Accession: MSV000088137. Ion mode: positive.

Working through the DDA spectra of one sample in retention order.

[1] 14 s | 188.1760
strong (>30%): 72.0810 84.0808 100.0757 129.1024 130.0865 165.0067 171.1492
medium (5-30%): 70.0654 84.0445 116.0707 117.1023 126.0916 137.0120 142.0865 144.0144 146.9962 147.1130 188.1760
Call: C9H22N3O+; most likely C9H21N3O as [M+H]+. No structure assigned. (p = 0.89).
Chance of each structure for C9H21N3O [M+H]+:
  N1-Acetylspermidine, CC(=O)NCCCNCCCCN 28%
  none of these 72%

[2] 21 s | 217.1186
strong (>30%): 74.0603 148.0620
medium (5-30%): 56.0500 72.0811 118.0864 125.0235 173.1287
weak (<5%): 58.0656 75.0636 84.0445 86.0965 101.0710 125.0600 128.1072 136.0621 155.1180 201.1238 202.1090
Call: The ion is C9H17N2O4+. Class: Carboxylic acids and derivatives. (p = 0.98)

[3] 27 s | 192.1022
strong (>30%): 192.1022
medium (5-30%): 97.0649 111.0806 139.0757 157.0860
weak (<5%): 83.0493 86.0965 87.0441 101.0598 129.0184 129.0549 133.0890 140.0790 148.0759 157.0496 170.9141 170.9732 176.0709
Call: Peaks explained: 139.0757 C8H11O2+, 111.0806 C7H11O+, 97.0649 C6H9O+. The ion is C11H14NO2+. (p = 0.93)

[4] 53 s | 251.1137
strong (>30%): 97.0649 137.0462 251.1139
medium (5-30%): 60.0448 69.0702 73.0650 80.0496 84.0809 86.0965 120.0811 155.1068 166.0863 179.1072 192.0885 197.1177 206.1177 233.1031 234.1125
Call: Fragment formulas: 233.1031 C11H13N4O2+, 166.0863 C9H12NO2+, 137.0462 C5H5N4O+, 97.0649 C6H9O+, 80.0496 C5H6N+, 69.0702 C5H9+. C11H15N4O3+; most likely C11H14N4O3 as [M+H]+. No structure assigned. (p = 0.93)

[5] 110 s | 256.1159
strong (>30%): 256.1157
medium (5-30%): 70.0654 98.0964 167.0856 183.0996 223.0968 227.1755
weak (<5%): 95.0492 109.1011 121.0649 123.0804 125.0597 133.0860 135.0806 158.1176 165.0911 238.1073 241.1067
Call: The ion is C10H19NNaO5+. Another ion of the same compound would help confirm this. (p = 0.90)

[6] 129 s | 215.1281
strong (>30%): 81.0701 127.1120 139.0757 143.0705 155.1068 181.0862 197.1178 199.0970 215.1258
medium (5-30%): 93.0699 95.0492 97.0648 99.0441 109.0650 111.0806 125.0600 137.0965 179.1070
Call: No annotation.

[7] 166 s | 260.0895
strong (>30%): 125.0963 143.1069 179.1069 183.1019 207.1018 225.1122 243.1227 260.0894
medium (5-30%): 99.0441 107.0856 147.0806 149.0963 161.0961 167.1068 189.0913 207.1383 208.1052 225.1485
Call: C12H15NNaO4+; most likely C12H15NO4 as [M+Na]+. No structure assigned. Another ion of the same compound would help confirm this. (p = 0.90)

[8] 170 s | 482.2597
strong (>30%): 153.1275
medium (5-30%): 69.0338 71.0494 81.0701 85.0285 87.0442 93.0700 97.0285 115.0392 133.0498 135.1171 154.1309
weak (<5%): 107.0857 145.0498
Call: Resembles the [M+NH4]+ spectrum of a known compound (CC(O)C=CC1C(C)CC(OC2OC(COC3OCC(O)(CO)C3O)C(O)C(O)C2O)CC1(C)C, m/z 524.3065); the precursor differs by -C3H6. Ion C21H40NO11+, neutral C21H36O11. The formula is firmer than the structure.
